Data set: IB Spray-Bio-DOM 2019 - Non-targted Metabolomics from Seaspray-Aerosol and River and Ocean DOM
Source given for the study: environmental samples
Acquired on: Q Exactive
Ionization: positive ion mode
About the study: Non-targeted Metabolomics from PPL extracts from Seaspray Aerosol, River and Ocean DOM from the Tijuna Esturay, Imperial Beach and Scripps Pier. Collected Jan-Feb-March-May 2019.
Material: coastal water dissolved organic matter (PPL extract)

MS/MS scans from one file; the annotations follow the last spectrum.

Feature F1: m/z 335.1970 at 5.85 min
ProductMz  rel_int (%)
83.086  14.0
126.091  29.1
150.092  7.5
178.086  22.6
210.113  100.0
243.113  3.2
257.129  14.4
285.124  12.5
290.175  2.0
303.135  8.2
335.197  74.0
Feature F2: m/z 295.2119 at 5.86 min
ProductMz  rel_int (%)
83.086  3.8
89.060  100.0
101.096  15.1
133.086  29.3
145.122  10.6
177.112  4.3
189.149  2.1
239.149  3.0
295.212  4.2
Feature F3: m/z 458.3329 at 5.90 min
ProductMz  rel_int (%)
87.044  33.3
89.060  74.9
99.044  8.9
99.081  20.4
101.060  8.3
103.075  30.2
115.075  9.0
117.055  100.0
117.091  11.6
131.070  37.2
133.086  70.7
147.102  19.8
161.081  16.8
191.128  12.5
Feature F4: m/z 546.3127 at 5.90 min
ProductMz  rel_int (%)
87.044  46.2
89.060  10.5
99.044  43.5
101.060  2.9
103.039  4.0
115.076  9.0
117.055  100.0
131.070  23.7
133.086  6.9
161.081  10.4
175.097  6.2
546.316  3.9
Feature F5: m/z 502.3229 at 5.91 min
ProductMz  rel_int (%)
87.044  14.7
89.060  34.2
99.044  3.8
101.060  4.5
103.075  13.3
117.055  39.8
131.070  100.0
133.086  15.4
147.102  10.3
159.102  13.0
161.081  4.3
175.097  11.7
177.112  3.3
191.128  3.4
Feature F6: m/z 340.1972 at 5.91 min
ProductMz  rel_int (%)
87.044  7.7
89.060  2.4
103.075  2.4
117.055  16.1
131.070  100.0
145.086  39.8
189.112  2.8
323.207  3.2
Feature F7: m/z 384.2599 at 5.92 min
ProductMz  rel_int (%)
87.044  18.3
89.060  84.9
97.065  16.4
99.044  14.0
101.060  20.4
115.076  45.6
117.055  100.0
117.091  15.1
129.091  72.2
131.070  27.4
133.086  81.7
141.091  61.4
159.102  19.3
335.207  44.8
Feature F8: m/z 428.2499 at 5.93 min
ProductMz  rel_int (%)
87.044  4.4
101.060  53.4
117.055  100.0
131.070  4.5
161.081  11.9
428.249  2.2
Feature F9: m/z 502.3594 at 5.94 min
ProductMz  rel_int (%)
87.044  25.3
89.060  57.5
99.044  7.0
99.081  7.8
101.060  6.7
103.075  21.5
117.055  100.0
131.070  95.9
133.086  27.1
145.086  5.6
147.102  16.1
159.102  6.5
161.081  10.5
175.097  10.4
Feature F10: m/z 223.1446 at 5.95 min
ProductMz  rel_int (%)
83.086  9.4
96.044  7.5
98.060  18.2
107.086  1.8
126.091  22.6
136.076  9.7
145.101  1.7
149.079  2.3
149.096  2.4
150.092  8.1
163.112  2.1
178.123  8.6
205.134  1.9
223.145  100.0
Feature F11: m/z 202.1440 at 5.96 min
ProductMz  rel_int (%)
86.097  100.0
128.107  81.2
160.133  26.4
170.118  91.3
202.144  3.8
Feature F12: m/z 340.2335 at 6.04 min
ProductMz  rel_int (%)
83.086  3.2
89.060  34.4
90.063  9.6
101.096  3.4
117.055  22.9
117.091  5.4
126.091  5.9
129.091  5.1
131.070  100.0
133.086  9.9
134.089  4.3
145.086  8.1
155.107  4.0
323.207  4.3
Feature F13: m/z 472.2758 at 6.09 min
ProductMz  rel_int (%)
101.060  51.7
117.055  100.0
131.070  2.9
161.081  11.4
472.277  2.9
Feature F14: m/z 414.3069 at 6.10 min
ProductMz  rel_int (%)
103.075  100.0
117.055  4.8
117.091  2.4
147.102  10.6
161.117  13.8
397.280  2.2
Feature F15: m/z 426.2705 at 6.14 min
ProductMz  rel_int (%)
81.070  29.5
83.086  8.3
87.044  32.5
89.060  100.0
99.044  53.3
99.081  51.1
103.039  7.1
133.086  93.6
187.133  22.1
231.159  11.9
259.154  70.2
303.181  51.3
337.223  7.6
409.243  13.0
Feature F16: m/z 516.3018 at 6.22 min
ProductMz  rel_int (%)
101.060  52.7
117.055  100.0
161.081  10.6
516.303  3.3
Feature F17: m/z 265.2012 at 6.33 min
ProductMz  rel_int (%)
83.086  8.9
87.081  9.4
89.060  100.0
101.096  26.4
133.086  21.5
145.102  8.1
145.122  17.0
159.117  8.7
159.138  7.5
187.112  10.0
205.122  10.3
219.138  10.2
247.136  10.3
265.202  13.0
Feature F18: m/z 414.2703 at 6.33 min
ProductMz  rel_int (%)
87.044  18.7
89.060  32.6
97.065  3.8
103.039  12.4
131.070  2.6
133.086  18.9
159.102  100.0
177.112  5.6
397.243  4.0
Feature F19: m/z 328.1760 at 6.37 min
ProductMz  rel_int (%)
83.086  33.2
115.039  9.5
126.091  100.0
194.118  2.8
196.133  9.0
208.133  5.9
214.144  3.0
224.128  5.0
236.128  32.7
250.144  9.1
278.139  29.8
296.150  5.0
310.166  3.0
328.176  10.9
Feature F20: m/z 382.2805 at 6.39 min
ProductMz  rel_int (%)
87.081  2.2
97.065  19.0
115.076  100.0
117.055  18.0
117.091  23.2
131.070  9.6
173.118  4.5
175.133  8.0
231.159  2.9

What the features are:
F1 (335.1970): The ion is C18H27N2O4+.
F2 (295.2119): The ion is C14H31O6+. Class: Organooxygen compounds.
F3 (458.3329): Fragment formulas: 117.055 C5H9O3+, 89.060 C4H9O2+. Ion C21H48NO9+, likely [M+NH4]+ of C21H44O9; structure open.
F4 (546.3127): Main product ions: 131.070 C6H11O3+, 117.055 C5H9O3+, 99.044 C5H7O2+, 87.044 C4H7O2+. Ion C23H48NO13+, likely [M+NH4]+ of C23H44O13; structure open. Class: Carboxylic acids and derivatives.
Possible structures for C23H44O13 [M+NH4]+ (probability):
- COC(=O)CCOCCOCCOCCOCCOCCOCCOCCOCCOCCC(=O)O, p=0.18
- COC(=O)CCOCCOCCOCCOCCOCCOCCOCCOCCOCC(=O)OC, p=0.06
- none of these, p=0.76
F5 (502.3229): Ion C22H48NO11+, likely [M+NH4]+ of C22H44O11; structure open.
Possible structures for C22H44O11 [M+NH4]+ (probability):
- COC(=O)COCCOCCOCCOCCOCCOCCOCCOCCOC(C)C, p=0.23
- CCOCCOCCOCCOCCOCCOCCOCCOCCOCCC(=O)OC, p=0.18
- CCOC(=O)CCOCCOCCOCCOCCOCCOCCOCCOCCOC, p=0.09
- none of these, p=0.50
F6 (340.1972): Ion C14H30NO8+, likely [M+NH4]+ of C14H26O8; structure open.
Possible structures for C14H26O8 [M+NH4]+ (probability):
- CCOC(=O)CCOCCOCCOCCOCCC(=O)O, p=0.04
- O=CCOCCOCCOCCOCCOCCOCC=O, p=0.04
- CCOC(=O)COCCOCCOCCOCC(=O)OCC, p=0.04
- COC(=O)CCOCCOCCOCCOCCC(=O)OC, p=0.03
- none of these, p=0.85
F7 (384.2599): Ion C17H38NO8+, likely [M+NH4]+ of C17H34O8; structure open.
F8 (428.2499): Ion C18H38NO10+, likely [M+NH4]+ of C18H34O10; structure open.
Possible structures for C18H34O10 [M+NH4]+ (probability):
- COC(=O)COCCOCCOCCOCCOCCOCCOCC(C)=O (in silico), p=0.07
- CCOC(=O)CCOCCOCCOCCOCCOCCOCC(=O)OC, p=0.06
- none of these, p=0.87
F9 (502.3594): Ion C23H52NO10+, likely [M+NH4]+ of C23H48O10; structure open. Class: Organooxygen compounds.
F10 (223.1446): The ion is C12H19N2O2+.
F11 (202.1440): The ion is C10H20NO3+. Class: Carboxylic acids and derivatives.
F12 (340.2335): Fragment formulas: 145.086 C7H13O3+, 131.070 C6H11O3+, 117.055 C5H9O3+, 89.060 C4H9O2+. Ion C15H34NO7+, likely [M+NH4]+ of C15H30O7; structure open.
F13 (472.2758): Ion C20H42NO11+, likely [M+NH4]+ of C20H38O11; structure open.
Possible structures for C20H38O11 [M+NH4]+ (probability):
- CCOC(=O)CCOCCOCCOCCOCCOCCOCCOCC(=O)OC, p=0.12
- COC(=O)COCCOCCOCCOCCOCCOCCOCCOCC(C)=O (in silico), p=0.05
- COC(=O)CCCOCCOCCOCCOCCOCCOCCOCC(=O)OC (in silico), p=0.03
- none of these, p=0.80
F14 (414.3069): Ion C19H44NO8+, likely [M+NH4]+ of C19H40O8; structure open. Class: Organooxygen compounds.
F15 (426.2705): Ion C19H40NO9+, likely [M+NH4]+ of C19H36O9; structure open.
F16 (516.3018): Ion C22H46NO12+, likely [M+NH4]+ of C22H42O12; structure open. Class: Carboxylic acids and derivatives.
Possible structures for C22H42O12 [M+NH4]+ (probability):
- CCOC(=O)CCOCCOCCOCCOCCOCCOCCOCCOCC(=O)OC, p=0.06
- COC(=O)COCCOCCOCCOCCOCCOCCOCCOCCOCC(C)=O (in silico), p=0.05
- COC(=O)CCCOCCOCCOCCOCCOCCOCCOCCOCC(=O)OC (in silico), p=0.03
- none of these, p=0.86
F17 (265.2012): Ion C13H29O5+, likely [M+H]+ of C13H28O5; structure open. Class: Organooxygen compounds.
F18 (414.2703): Ion C18H40NO9+, likely [M+NH4]+ of C18H36O9; structure open. Class: Carboxylic acids and derivatives.
Possible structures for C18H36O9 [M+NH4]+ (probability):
- CCCCOC(=O)COCCOCCOCCOCCOCCOCCO, p=0.34
- C=COCCOCCOCCOCCOCCOCCOCCOCCO, p=0.04
- none of these, p=0.62
F19 (328.1760): Peaks explained: 236.128 C13H18NO3+, 126.091 C7H12NO+, 83.086 C6H11+. The ion is C16H26NO6+.
F20 (382.2805): Ion C18H40NO7+, likely [M+NH4]+ of C18H36O7; structure open. Class: Organooxygen compounds.
Possible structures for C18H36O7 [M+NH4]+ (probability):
- CC(O)COC(C)COC(C)COC(C)COC(C)COCC1CO1 (in silico), p=0.07
- CC(O)COC(C)COCC(C)OCC(C)OCC1COC(C)(C)O1, p=0.04
- CC(=O)COCC(C)OCC(C)OCC(C)OCC(C)OCC(C)O (in silico), p=0.03
- none of these, p=0.86
